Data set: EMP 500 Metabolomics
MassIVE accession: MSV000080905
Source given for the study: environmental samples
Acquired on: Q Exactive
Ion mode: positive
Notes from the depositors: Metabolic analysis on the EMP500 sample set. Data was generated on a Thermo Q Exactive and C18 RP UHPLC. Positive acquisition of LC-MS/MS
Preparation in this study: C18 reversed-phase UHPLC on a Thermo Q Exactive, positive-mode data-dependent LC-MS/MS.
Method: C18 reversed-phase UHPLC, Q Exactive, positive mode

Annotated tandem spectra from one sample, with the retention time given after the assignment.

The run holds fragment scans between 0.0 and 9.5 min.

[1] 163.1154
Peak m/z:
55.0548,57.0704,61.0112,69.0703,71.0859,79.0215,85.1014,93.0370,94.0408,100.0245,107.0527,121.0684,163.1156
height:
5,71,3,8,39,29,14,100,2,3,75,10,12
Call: C8H19OS+; most likely C8H18OS as [M+H]+. No structure assigned. RT = 2.5 min.
Peak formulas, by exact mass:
  163.1156 precursor
  121.0684 C5H13OS+ (loss of C3H6)
  107.0527 C4H11OS+ (loss of C4H8)
  93.0370 C3H9OS+ (loss of C5H10)
  85.1014 C6H13+ (loss of C2H6OS)
  79.0215 C2H7OS+ (loss of C6H12)
  71.0859 C5H11+ (loss of C3H8OS)
  69.0703 C5H9+ (loss of C3H10OS)
  57.0704 C4H9+
  55.0548 C4H7+

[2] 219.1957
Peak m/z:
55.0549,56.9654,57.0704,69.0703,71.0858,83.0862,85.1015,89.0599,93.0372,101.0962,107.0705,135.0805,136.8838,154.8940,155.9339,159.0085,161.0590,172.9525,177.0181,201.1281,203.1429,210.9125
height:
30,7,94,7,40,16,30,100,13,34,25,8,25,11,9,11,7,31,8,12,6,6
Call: C12H27O3+; most likely C12H26O3 as [M+H]+. No structure assigned. Likely class: Organooxygen compounds. RT = 4.1 min.
Peak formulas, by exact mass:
  107.0705 C4H11O3+
  101.0962 C6H13O+
  85.1015 C6H13+
  83.0862 C6H11+
  71.0858 C5H11+
  69.0703 C5H9+
  57.0704 C4H9+
  55.0549 C4H7+
Structure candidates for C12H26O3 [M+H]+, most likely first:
  1-[2-(2-butoxyethoxy)ethoxy]butane, CCCCOCCOCCOCCCC, p=0.48
  not listed, p=0.52

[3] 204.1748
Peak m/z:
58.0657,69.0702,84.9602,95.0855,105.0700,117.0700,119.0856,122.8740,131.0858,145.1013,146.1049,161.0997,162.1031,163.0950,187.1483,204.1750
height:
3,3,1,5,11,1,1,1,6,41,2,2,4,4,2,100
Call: Composition C14H22N+; not identified further. RT = 2.4 min.
Peak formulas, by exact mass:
  204.1750 precursor
  187.1483 C14H19+ (loss of NH3)
  145.1013 C11H13+ (loss of C3H9N)
  131.0858 C10H11+ (loss of C4H11N)
  105.0700 C8H9+ (loss of C6H13N)
  95.0855 C7H11+
  69.0702 C5H9+
  58.0657 C3H8N+

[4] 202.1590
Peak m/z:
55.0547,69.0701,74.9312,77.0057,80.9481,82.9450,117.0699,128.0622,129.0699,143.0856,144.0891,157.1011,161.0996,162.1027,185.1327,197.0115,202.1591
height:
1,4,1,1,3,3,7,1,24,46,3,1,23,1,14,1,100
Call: Composition C14H20N+; not identified further. RT = 2.0 min.
Peak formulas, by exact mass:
  202.1591 precursor
  185.1327 C14H17+ (loss of NH3)
  143.0856 C11H11+ (loss of C3H9N)
  129.0699 C10H9+ (loss of C4H11N)
  117.0699 C9H9+ (loss of C5H11N)
  69.0701 C5H9+

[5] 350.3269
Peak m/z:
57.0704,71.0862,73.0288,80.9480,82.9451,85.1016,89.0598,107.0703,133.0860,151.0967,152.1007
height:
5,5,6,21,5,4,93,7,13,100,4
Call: C19H44NO4+; most likely C19H40O4 as [M+NH4]+. No structure assigned. Likely class: Organooxygen compounds. RT = 5.1 min.
Peak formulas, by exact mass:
  151.0967 C6H15O4+
  107.0703 C4H11O3+
  85.1016 C6H13+
  73.0288 C3H5O2+
  71.0862 C5H11+
  57.0704 C4H9+
Structure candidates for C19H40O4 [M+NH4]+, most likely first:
  2-[2-(2-tridecoxyethoxy)ethoxy]ethanol, CCCCCCCCCCCCCOCCOCCOCCO, p=0.50
  2-[2-(2-tridecan-2-yloxyethoxy)ethoxy]ethanol, CCCCCCCCCCCC(C)OCCOCCOCCO, p=0.07
  2-[2-[2-(11-methyldodecoxy)ethoxy]ethoxy]ethanol, CC(C)CCCCCCCCCCOCCOCCOCCO, p=0.03
  not listed, p=0.40

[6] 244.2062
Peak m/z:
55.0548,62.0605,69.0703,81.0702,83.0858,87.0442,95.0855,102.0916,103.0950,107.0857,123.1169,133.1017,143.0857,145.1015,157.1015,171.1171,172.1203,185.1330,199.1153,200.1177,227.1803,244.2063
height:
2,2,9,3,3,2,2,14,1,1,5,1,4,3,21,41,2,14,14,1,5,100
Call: Composition C17H26N+; not identified further. RT = 2.8 min.
Peak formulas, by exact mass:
  244.2063 precursor
  227.1803 C17H23+ (loss of NH3)
  185.1330 C14H17+ (loss of C3H9N)
  171.1171 C13H15+ (loss of C4H11N)
  157.1015 C12H13+ (loss of C5H13N)
  145.1015 C11H13+ (loss of C6H13N)
  143.0857 C11H11+
  123.1169 C9H15+
  95.0855 C7H11+
  83.0858 C6H11+
  81.0702 C6H9+
  69.0703 C5H9+
  55.0548 C4H7+

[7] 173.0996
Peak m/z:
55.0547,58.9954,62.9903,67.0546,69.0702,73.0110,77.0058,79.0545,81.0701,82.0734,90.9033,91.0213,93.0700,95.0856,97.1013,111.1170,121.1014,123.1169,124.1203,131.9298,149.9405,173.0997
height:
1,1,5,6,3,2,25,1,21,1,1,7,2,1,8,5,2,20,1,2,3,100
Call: Composition C9H17OS+; not identified further. RT = 2.4 min.
Peak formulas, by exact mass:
  173.0997 precursor
  123.1169 C9H15+ (loss of H2OS)
  121.1014 C9H13+ (loss of H4OS)
  111.1170 C8H15+ (loss of CH2OS)
  97.1013 C7H13+ (loss of C2H4OS)
  95.0856 C7H11+ (loss of C2H6OS)
  93.0700 C7H9+ (loss of C2H8OS)
  91.0213 C3H7OS+ (loss of C6H10)
  81.0701 C6H9+ (loss of C3H8OS)
  79.0545 C6H7+ (loss of C3H10OS)
  77.0058 C2H5OS+ (loss of C7H12)
  73.0110 C3H5S+
  69.0702 C5H9+
  67.0546 C5H7+
  62.9903 CH3OS+
  55.0547 C4H7+

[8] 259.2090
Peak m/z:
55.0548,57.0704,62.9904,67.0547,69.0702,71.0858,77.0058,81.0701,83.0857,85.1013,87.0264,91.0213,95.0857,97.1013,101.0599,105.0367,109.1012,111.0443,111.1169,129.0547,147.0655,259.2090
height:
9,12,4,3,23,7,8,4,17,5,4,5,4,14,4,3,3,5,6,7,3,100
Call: Tentative composition C15H31OS+. RT = 4.6 min.
Peak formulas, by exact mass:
  259.2090 precursor
  111.1169 C8H15+
  109.1012 C8H13+
  105.0367 C4H9OS+
  97.1013 C7H13+
  95.0857 C7H11+
  91.0213 C3H7OS+
  87.0264 C4H7S+
  85.1013 C6H13+
  83.0857 C6H11+
  81.0701 C6H9+
  77.0058 C2H5OS+
  71.0858 C5H11+
  69.0702 C5H9+
  67.0547 C5H7+
  62.9904 CH3OS+
  57.0704 C4H9+
  55.0548 C4H7+
Structure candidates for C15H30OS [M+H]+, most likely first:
  1-sulfinylpentadecane, CCCCCCCCCCCCCCC=S=O, p=0.10
  not listed, p=0.90

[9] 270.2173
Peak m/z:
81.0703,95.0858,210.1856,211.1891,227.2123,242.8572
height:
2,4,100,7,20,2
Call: C14H28N3O2+; most likely C14H27N3O2 as [M+H]+. No structure assigned. RT = 2.6 min.
Peak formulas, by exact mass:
  227.2123 C13H27N2O+ (loss of HNCO)
  210.1856 C13H24NO+ (loss of CH4N2O)

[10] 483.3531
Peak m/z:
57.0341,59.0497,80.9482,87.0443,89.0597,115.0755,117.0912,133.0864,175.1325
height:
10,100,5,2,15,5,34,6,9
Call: Level 2: PPG (8) | C24H50O9 | [M+H]+ | CC(O)COC(C)COC(C)COC(C)COC(C)COC(C)COC(C)COC(C)CO. Belongs to Organic oxygen compounds > Organooxygen compounds. RT = 3.2 min.
Peak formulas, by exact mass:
  175.1325 C9H19O3+
  117.0912 C6H13O2+
  115.0755 C6H11O2+
  59.0497 C3H7O+
  57.0341 C3H5O+

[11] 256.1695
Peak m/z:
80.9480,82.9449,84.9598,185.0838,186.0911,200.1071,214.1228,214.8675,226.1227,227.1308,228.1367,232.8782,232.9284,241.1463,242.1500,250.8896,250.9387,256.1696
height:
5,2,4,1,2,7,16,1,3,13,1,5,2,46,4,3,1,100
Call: Composition C17H22NO+; not identified further. RT = 2.1 min.
Peak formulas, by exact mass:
  256.1696 precursor
  241.1463 C16H19NO+•
  227.1308 C15H17NO+•
  226.1227 C15H16NO+ (loss of C2H6)
  214.1228 C14H16NO+ (loss of C3H6)
  200.1071 C13H14NO+ (loss of C4H8)
  186.0911 C12H12NO+ (loss of C5H10)

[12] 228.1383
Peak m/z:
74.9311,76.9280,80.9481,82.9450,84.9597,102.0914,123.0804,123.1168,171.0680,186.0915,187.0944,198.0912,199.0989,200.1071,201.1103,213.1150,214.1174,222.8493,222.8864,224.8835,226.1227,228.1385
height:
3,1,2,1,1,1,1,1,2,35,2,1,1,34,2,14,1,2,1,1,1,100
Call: Composition C15H18NO+; not identified further. RT = 1.7 min.
Peak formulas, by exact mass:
  228.1385 precursor
  213.1150 C14H15NO+•
  200.1071 C13H14NO+ (loss of C2H4)
  186.0915 C12H12NO+ (loss of C3H6)

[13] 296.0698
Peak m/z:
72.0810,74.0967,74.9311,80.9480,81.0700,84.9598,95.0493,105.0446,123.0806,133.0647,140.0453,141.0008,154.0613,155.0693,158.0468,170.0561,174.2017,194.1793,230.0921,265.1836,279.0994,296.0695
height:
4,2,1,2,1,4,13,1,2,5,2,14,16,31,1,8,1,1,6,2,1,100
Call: C12H14N3O4S+; most likely C12H13N3O4S as [M+H]+. No structure assigned. Likely class: Benzene and substituted derivatives. RT = 3.1 min.
Peak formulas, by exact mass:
  296.0695 precursor
  230.0921 C12H12N3O2+ (loss of H2O2S)
  170.0561 C6H8N3O3+
  155.0693 C6H9N3O2+•
  154.0613 C6H8N3O2+
  141.0008 C6H5O2S+
  140.0453 C5H6N3O2+
  133.0647 C9H9O+
  123.0806 C8H11O+
  105.0446 C6H5N2+
  95.0493 C6H7O+
  72.0810 C4H10N+
Structure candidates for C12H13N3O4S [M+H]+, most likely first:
  N-(4,6-dimethoxypyrimidin-2-yl)benzenesulfonamide, COc1cc(OC)nc(NS(=O)(=O)c2ccccc2)n1, p=0.18
  N-(2,6-dimethoxypyrimidin-4-yl)benzenesulfonamide, COc1cc(NS(=O)(=O)c2ccccc2)nc(OC)n1, p=0.15
  not listed, p=0.67

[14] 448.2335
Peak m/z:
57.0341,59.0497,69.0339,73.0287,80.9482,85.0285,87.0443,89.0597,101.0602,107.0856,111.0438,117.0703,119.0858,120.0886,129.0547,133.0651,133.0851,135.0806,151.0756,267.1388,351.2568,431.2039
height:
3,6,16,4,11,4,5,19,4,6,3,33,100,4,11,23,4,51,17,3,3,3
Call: Tentative composition C24H34NO7+. RT = 3.2 min.
Peak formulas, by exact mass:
  151.0756 C9H11O2+
  135.0806 C9H11O+
  133.0651 C9H9O+
  129.0547 C6H9O3+
  119.0858 C9H11+
  117.0703 C9H9+
  107.0856 C8H11+
  87.0443 C4H7O2+
  85.0285 C4H5O2+
  73.0287 C3H5O2+
  69.0339 C4H5O+
  59.0497 C3H7O+

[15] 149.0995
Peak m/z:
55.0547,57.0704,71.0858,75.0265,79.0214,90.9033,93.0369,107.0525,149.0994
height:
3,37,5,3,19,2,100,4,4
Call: C7H17OS+; most likely C7H16OS as [M+H]+. No structure assigned. RT = 2.1 min.
Peak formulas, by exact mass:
  149.0994 precursor
  93.0369 C3H9OS+ (loss of C4H8)
  79.0214 C2H7OS+ (loss of C5H10)
  71.0858 C5H11+ (loss of C2H6OS)
  57.0704 C4H9+ (loss of C3H8OS)

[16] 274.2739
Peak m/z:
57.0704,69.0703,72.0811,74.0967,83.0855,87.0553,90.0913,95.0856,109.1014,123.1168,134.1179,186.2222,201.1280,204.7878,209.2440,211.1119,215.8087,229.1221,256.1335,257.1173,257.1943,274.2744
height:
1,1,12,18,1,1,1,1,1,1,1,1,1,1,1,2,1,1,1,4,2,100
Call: Composition C16H36NO2+; not identified further. RT = 3.1 min.
Peak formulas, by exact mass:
  274.2744 precursor
  186.2222 C12H28N+ (loss of C4H8O2)
  134.1179 C6H16NO2+
  123.1168 C9H15+
  109.1014 C8H13+
  95.0856 C7H11+
  90.0913 C4H12NO+
  83.0855 C6H11+
  74.0967 C4H12N+
  72.0811 C4H10N+
  69.0703 C5H9+
  57.0704 C4H9+
Structure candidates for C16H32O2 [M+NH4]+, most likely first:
  Dodecyl isobutyrate, CCCCCCCCCCCCOC(=O)C(C)C, p=0.10
  Tetradecyl acetate, CCCCCCCCCCCCCCOC(C)=O, p=0.05
  not listed, p=0.85

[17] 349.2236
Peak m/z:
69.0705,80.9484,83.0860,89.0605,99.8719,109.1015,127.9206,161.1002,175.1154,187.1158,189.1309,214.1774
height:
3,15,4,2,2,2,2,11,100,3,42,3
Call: Composition C18H37O2S2+; not identified further. Another ion of the same compound would help confirm this. RT = 2.8 min.
Peak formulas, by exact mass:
  189.1309 C10H21OS+
  175.1154 C9H19OS+
  161.1002 C8H17OS+

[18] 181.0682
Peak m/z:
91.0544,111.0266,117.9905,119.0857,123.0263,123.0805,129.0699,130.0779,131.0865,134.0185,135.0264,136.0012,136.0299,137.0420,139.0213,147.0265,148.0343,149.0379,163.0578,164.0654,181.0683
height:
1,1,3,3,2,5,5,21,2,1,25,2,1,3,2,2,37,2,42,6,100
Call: Composition C10H13OS+; not identified further. RT = 2.4 min.
Peak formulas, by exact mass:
  181.0683 precursor
  164.0654 C10H12S+•
  163.0578 C10H11S+ (loss of H2O)
  148.0343 C9H8S+•
  139.0213 C7H7OS+ (loss of C3H6)
  137.0420 C8H9S+ (loss of C2H4O)
  135.0264 C8H7S+ (loss of C2H6O)
  131.0865 C10H11+ (loss of H2OS)
  130.0779 C10H10+•
  129.0699 C10H9+ (loss of H4OS)
  123.0805 C8H11O+ (loss of C2H2S)
  119.0857 C9H11+ (loss of CH2OS)

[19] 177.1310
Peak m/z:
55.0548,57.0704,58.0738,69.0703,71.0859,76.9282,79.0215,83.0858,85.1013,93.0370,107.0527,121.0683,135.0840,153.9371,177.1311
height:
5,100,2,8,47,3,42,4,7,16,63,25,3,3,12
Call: C9H21OS+; most likely C9H20OS as [M+H]+. No structure assigned. RT = 2.9 min.
Peak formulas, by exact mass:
  177.1311 precursor
  121.0683 C5H13OS+ (loss of C4H8)
  107.0527 C4H11OS+ (loss of C5H10)
  93.0370 C3H9OS+ (loss of C6H12)
  85.1013 C6H13+ (loss of C3H8OS)
  83.0858 C6H11+ (loss of C3H10OS)
  79.0215 C2H7OS+ (loss of C7H14)
  71.0859 C5H11+
  69.0703 C5H9+
  57.0704 C4H9+
  55.0548 C4H7+
Structure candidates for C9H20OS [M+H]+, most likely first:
  1-hydroxysulfanylnonane, CCCCCCCCCSO, p=0.23
  not listed, p=0.77

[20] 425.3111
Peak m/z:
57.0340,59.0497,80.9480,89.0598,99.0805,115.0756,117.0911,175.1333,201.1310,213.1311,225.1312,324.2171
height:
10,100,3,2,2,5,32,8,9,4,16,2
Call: PPG (7), C21H44O8, [M+H]+, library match (level 2). SMILES CC(O)COC(C)COC(C)COC(C)COC(C)COC(C)COC(C)CO. RT = 3.0 min.
Peak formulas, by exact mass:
  175.1333 C9H19O3+
  117.0911 C6H13O2+
  115.0756 C6H11O2+
  99.0805 C6H11O+
  89.0598 C4H9O2+ from *COC(C)CO
  59.0497 C3H7O+
  57.0340 C3H5O+

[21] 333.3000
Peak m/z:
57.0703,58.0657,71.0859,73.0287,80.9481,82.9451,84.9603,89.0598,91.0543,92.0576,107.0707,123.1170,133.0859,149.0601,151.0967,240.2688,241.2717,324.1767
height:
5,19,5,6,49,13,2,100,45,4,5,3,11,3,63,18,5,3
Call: Composition C19H41O4+; not identified further. Another ion of the same compound would help confirm this. RT = 5.1 min.
Peak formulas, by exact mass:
  151.0967 C6H15O4+
  107.0707 C4H11O3+
  91.0543 C7H7+
  73.0287 C3H5O2+
  71.0859 C5H11+
  57.0703 C4H9+

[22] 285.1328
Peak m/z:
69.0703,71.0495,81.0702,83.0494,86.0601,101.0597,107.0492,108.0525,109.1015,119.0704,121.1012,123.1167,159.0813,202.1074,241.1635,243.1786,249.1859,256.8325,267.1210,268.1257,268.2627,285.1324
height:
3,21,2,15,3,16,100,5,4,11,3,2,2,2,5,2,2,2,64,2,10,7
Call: C14H21O6+; most likely C14H20O6 as [M+H]+. No structure assigned. Likely class: Fatty Acyls. RT = 3.7 min.
Peak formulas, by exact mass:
  285.1324 precursor
  119.0704 C5H11O3+
  109.1015 C8H13+
  107.0492 C7H7O+
  101.0597 C5H9O2+
  83.0494 C5H7O+
  71.0495 C4H7O+
Structure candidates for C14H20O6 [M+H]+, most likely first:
  O=C(CCc1ccc(O)cc1)OCC(CO)(CO)CO (in silico), p=0.18
  not listed, p=0.82
